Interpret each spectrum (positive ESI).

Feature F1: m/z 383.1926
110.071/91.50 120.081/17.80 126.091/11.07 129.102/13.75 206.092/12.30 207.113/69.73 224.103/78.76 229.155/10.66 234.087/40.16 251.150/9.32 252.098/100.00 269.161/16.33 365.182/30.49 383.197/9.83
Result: Ion C17H27N4O6+, likely [M+H]+ of C17H26N4O6; structure open. Class: Carboxylic acids and derivatives. Confidence 0.94. tR 2.4 min.
Peak assignments: m/z 383.197 C17H27N4O6+ (precursor); m/z 365.182 C17H25N4O5+ (H2O lost); m/z 269.161 C12H21N4O3+; m/z 252.098 C11H14N3O4+; m/z 251.150 C12H19N4O2+; m/z 234.087 C11H12N3O3+; m/z 229.155 C11H21N2O3+; m/z 224.103 C10H14N3O3+; m/z 207.113 C11H15N2O2+; m/z 206.092 C10H12N3O2+; m/z 126.091 C7H12NO+; m/z 110.071 C5H8N3+

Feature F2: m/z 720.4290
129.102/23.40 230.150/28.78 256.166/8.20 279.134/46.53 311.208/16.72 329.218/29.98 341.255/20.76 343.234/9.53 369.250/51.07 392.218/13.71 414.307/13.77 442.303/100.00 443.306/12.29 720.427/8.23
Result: Ion C35H58N7O9+, likely [M+H]+ of C35H57N7O9; structure open. Confidence 0.92. tR 2.4 min.
Peak assignments: m/z 720.427 C35H58N7O9+ (precursor); m/z 414.307 C20H40N5O4+; m/z 392.218 C20H30N3O5+; m/z 343.234 C16H31N4O4+; m/z 341.255 C17H33N4O3+; m/z 329.218 C15H29N4O4+; m/z 279.134 C14H19N2O4+; m/z 256.166 C12H22N3O3+; m/z 230.150 C10H20N3O3+

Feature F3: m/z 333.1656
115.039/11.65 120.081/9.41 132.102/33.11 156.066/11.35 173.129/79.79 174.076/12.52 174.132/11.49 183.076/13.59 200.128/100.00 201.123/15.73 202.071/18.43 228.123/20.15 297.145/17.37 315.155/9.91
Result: Ion C14H25N2O7+, likely [M+H]+ of C14H24N2O7; structure open. Class: Carboxylic acids and derivatives. Confidence 0.95. tR 2.5 min.
Peak assignments: m/z 315.155 C14H23N2O6+ (H2O lost); m/z 297.145 C14H21N2O5+ (2 H2O lost); m/z 228.123 C11H18NO4+; m/z 202.071 C8H12NO5+; m/z 201.123 C9H17N2O3+; m/z 200.128 C10H18NO3+; m/z 183.076 C8H11N2O3+; m/z 174.076 C7H12NO4+; m/z 173.129 C8H17N2O2+; m/z 156.066 C7H10NO3+; m/z 132.102 C6H14NO2+; m/z 115.039 C5H7O3+

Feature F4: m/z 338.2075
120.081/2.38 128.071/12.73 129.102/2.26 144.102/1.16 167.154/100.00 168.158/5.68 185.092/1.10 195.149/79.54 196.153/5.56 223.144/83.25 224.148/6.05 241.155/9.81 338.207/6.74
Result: Ion C17H28N3O4+, likely [M+H]+ of C17H27N3O4; structure open. Class: Carboxylic acids and derivatives. Confidence 0.89. tR 2.5 min.
Peak assignments: m/z 338.207 C17H28N3O4+ (precursor); m/z 241.155 C12H21N2O3+ (C5H7NO lost); m/z 223.144 C12H19N2O2+; m/z 195.149 C11H19N2O+; m/z 167.154 C10H19N2+; m/z 128.071 C6H10NO2+

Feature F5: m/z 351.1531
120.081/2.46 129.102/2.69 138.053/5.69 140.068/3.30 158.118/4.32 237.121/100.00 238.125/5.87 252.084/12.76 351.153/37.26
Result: Ion C15H24N2NaO6+, likely [M+Na]+ of C15H24N2O6; structure open. Class: Carboxylic acids and derivatives. Confidence 0.99. tR 2.6 min.
Peak assignments: m/z 351.153 C15H24N2NaO6+ (precursor); m/z 252.084 C10H15NNaO5+ (C5H9NO lost); m/z 237.121 C10H18N2NaO3+; m/z 158.118 C8H16NO2+; m/z 138.053 C5H9NNaO2+

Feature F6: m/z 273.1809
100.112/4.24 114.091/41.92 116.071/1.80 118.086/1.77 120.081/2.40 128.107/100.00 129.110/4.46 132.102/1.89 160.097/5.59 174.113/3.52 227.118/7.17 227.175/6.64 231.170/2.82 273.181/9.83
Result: The ion is C13H25N2O4+. Class: Carboxylic acids and derivatives. Confidence 1.00. tR 2.6 min.
Peak assignments: m/z 273.181 C13H25N2O4+ (precursor); m/z 227.175 C12H23N2O2+ (CH2O2 lost); m/z 160.097 C7H14NO3+; m/z 128.107 C7H14NO+; m/z 114.091 C6H12NO+; m/z 100.112 C6H14N+

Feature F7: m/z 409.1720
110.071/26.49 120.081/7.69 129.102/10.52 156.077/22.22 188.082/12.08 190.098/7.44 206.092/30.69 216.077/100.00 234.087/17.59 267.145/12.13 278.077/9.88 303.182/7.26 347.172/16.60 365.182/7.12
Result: The ion is C18H25N4O7+. May be an in-source fragment. Confidence 0.91. tR 2.6 min.
Peak assignments: m/z 365.182 C17H25N4O5+ (CO2 lost); m/z 347.172 C17H23N4O4+ (CH2O3 lost); m/z 303.182 C16H23N4O2+; m/z 278.077 C12H12N3O5+; m/z 267.145 C12H19N4O3+; m/z 234.087 C11H12N3O3+; m/z 216.077 C11H10N3O2+; m/z 206.092 C10H12N3O2+; m/z 190.098 C10H12N3O+; m/z 188.082 C10H10N3O+; m/z 156.077 C6H10N3O2+; m/z 110.071 C5H8N3+

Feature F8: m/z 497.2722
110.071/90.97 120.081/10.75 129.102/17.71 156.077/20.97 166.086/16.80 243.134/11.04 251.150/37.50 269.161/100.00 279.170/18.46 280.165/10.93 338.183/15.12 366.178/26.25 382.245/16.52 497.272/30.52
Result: Ion C22H37N6O7+, likely [M+H]+ of C22H36N6O7; structure open. Class: Polypeptides. Confidence 0.97. tR 2.6 min.
Peak assignments: m/z 497.272 C22H37N6O7+ (precursor); m/z 382.245 C18H32N5O4+; m/z 366.178 C16H24N5O5+; m/z 338.183 C15H24N5O4+; m/z 280.165 C14H22N3O3+; m/z 279.170 C15H23N2O3+; m/z 269.161 C12H21N4O3+; m/z 251.150 C12H19N4O2+; m/z 243.134 C11H19N2O4+; m/z 166.086 C9H12NO2+; m/z 156.077 C6H10N3O2+; m/z 110.071 C5H8N3+

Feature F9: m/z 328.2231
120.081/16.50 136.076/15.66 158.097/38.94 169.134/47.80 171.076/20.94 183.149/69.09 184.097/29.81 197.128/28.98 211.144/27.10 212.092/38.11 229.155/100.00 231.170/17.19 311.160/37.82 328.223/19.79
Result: Ion C16H30N3O4+, likely [M+H]+ of C16H29N3O4; structure open. Class: Carboxylic acids and derivatives. Confidence 0.94. tR 2.7 min.
Peak assignments: m/z 328.223 C16H30N3O4+ (precursor); m/z 231.170 C11H23N2O3+ (C5H7NO lost); m/z 229.155 C11H21N2O3+ (C5H9NO lost); m/z 212.092 C10H14NO4+; m/z 211.144 C11H19N2O2+; m/z 197.128 C10H17N2O2+; m/z 184.097 C9H14NO3+; m/z 183.149 C10H19N2O+; m/z 171.076 C7H11N2O3+; m/z 169.134 C9H17N2O+; m/z 158.097 C11H12N+; m/z 136.076 C8H10NO+
Candidates for C16H29N3O4 [M+H]+, with the chance of each: 19% Diprotin B, CC(C)CC(NC(=O)C1CCCN1C(=O)C(N)C(C)C)C(=O)O; 9% CCC(C)C(NC(=O)C1CCCN1C(=O)C(N)C(C)C)C(=O)O; 72% not listed

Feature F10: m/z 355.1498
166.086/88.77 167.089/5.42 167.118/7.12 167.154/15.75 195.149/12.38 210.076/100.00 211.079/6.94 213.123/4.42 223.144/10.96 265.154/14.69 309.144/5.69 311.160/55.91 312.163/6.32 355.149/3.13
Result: Ion C16H23N2O7+, likely [M+H]+ of C16H22N2O7; structure open. Class: Carboxylic acids and derivatives. Confidence 0.97. tR 2.7 min.
Peak assignments: m/z 355.149 C16H23N2O7+ (precursor); m/z 311.160 C15H23N2O5+ (CO2 lost); m/z 309.144 C15H21N2O5+ (CH2O2 lost); m/z 265.154 C14H21N2O3+ (C2H2O4 lost); m/z 223.144 C12H19N2O2+; m/z 213.123 C10H17N2O3+; m/z 210.076 C10H12NO4+; m/z 195.149 C11H19N2O+; m/z 167.154 C10H19N2+; m/z 167.118 C9H15N2O+; m/z 166.086 C9H12NO2+

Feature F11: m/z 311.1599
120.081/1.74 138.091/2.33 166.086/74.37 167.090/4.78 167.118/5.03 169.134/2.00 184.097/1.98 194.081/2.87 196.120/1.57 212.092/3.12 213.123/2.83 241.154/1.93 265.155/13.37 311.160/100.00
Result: The ion is C15H23N2O5+. Confidence 1.00. tR 2.7 min.
Peak assignments: m/z 311.160 C15H23N2O5+ (precursor); m/z 265.155 C14H21N2O3+ (CH2O2 lost); m/z 212.092 C10H14NO4+ (C5H9NO lost); m/z 167.118 C9H15N2O+; m/z 166.086 C9H12NO2+

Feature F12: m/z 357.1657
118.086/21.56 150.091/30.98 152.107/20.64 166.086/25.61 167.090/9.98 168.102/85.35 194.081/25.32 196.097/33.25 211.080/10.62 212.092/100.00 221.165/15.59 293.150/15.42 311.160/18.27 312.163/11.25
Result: Ion C16H25N2O7+, likely [M+H]+ of C16H24N2O7; structure open. Class: Carboxylic acids and derivatives. Confidence 0.98. tR 2.8 min.
Peak assignments: m/z 311.160 C15H23N2O5+ (CH2O2 lost); m/z 293.150 C15H21N2O4+ (CH2O2 + H2O lost); m/z 221.165 C13H21N2O+; m/z 212.092 C10H14NO4+; m/z 196.097 C10H14NO3+; m/z 194.081 C10H12NO3+; m/z 168.102 C9H14NO2+; m/z 166.086 C9H12NO2+; m/z 152.107 C9H14NO+; m/z 150.091 C9H12NO+; m/z 118.086 C5H12NO2+

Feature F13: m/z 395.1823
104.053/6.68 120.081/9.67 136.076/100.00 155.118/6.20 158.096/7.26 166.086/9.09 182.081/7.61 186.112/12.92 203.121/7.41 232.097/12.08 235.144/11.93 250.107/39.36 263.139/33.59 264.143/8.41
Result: Ion C19H27N2O7+, likely [M+H]+ of C19H26N2O7; structure open. Class: Carboxylic acids and derivatives. Confidence 0.96. tR 2.8 min.
Peak assignments: m/z 263.139 C14H19N2O3+; m/z 250.107 C13H16NO4+; m/z 235.144 C13H19N2O2+; m/z 232.097 C13H14NO3+; m/z 186.112 C9H16NO3+; m/z 182.081 C9H12NO3+; m/z 166.086 C9H12NO2+; m/z 158.096 C11H12N+; m/z 155.118 C8H15N2O+; m/z 136.076 C8H10NO+

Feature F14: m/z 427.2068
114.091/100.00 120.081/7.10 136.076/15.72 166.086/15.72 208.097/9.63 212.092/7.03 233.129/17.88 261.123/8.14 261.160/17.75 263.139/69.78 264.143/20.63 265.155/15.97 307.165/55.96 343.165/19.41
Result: Ion C20H31N2O8+, likely [M+H]+ of C20H30N2O8; structure open. Confidence 0.93. tR 2.8 min.
Peak assignments: m/z 343.165 C19H23N2O4+ (CH8O4 lost); m/z 307.165 C16H23N2O4+; m/z 265.155 C14H21N2O3+; m/z 263.139 C14H19N2O3+; m/z 261.160 C15H21N2O2+; m/z 261.123 C14H17N2O3+; m/z 233.129 C13H17N2O2+; m/z 212.092 C10H14NO4+; m/z 208.097 C11H14NO3+; m/z 166.086 C9H12NO2+; m/z 136.076 C8H10NO+; m/z 114.091 C6H12NO+

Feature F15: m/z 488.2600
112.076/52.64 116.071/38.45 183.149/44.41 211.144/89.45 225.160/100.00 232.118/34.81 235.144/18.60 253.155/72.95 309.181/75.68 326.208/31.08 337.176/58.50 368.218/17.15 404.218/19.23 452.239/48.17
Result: Ion C22H38N3O9+, likely [M+H]+ of C22H37N3O9; structure open. Class: Carboxylic acids and derivatives. Confidence 0.95. tR 2.9 min.
Peak assignments: m/z 452.239 C22H34N3O7+ (2 H2O lost); m/z 404.218 C21H30N3O5+ (CH8O4 lost); m/z 368.218 C18H30N3O5+; m/z 337.176 C17H25N2O5+; m/z 326.208 C16H28N3O4+; m/z 309.181 C16H25N2O4+; m/z 253.155 C13H21N2O3+; m/z 235.144 C13H19N2O2+; m/z 232.118 C10H18NO5+; m/z 225.160 C12H21N2O2+; m/z 211.144 C11H19N2O2+; m/z 183.149 C10H19N2O+; m/z 116.071 C5H10NO2+; m/z 112.076 C6H10NO+

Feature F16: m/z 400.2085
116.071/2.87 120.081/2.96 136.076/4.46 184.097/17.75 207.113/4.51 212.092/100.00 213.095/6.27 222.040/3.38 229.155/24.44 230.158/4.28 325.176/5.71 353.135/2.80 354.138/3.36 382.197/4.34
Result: Ion C18H30N3O7+, likely [M+H]+ of C18H29N3O7; structure open. Confidence 0.95. tR 2.9 min.
Peak assignments: m/z 382.197 C18H28N3O6+ (H2O lost); m/z 325.176 C16H25N2O5+ (C2H5NO2 lost); m/z 229.155 C11H21N2O3+; m/z 212.092 C10H14NO4+; m/z 207.113 C11H15N2O2+; m/z 184.097 C9H14NO3+; m/z 136.076 C8H10NO+

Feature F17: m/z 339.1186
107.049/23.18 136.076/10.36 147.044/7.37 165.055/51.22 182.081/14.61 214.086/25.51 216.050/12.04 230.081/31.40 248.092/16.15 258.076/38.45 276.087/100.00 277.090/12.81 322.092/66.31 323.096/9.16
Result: The ion is C15H19N2O7+. Class: Carboxylic acids and derivatives. Confidence 1.00. tR 3.0 min.
Peak assignments: m/z 322.092 C15H16NO7+ (NH3 lost); m/z 276.087 C14H14NO5+ (CH5NO2 lost); m/z 258.076 C14H12NO4+ (CH7NO3 lost); m/z 248.092 C13H14NO4+ (C2H5NO3 lost); m/z 230.081 C13H12NO3+; m/z 216.050 C8H10NO6+; m/z 214.086 C13H12NO2+; m/z 182.081 C9H12NO3+; m/z 165.055 C9H9O3+; m/z 147.044 C9H7O2+; m/z 136.076 C8H10NO+; m/z 107.049 C7H7O+

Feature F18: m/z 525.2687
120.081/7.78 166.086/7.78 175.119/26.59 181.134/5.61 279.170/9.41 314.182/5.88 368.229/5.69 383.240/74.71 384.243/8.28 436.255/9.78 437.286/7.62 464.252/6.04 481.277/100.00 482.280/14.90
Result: Unknown. tR 3.1 min.

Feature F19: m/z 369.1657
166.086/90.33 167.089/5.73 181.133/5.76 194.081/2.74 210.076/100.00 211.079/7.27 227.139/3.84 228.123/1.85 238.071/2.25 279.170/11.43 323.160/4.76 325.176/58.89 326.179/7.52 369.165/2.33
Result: Ion C17H25N2O7+, likely [M+H]+ of C17H24N2O7; structure open. Class: Carboxylic acids and derivatives. Confidence 0.88. tR 3.1 min.
Peak assignments: m/z 369.165 C17H25N2O7+ (precursor); m/z 325.176 C16H25N2O5+ (CO2 lost); m/z 323.160 C16H23N2O5+ (CH2O2 lost); m/z 279.170 C15H23N2O3+ (C2H2O4 lost); m/z 210.076 C10H12NO4+; m/z 181.133 C10H17N2O+; m/z 166.086 C9H12NO2+

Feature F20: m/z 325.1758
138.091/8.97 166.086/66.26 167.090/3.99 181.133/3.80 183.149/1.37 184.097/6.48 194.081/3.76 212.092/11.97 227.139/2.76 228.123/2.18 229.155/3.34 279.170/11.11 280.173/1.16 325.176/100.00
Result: Ion formula probably C16H25N2O5+. Confidence 0.71. tR 3.1 min.
Peak assignments: m/z 325.176 C16H25N2O5+ (precursor); m/z 279.170 C15H23N2O3+ (CH2O2 lost); m/z 229.155 C11H21N2O3+ (C5H4O2 lost); m/z 227.139 C11H19N2O3+ (C5H6O2 lost); m/z 212.092 C10H14NO4+; m/z 194.081 C10H12NO3+; m/z 184.097 C9H14NO3+; m/z 181.133 C10H17N2O+; m/z 166.086 C9H12NO2+; m/z 138.091 C8H12NO+

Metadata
Species: Paenibacillus sp. OV031
Instrument: Q Exactive
Sample metadata: strain: Paenibacillus sp. OV031; material: culture supernatant; method: C18 reverse phase, positive mode, Q Exactive; extract: methanol-water (1:1); medium: R2A
Project: Populus trees 153 microbial isolates
Keywords: Populus tree, Plant-microbiome
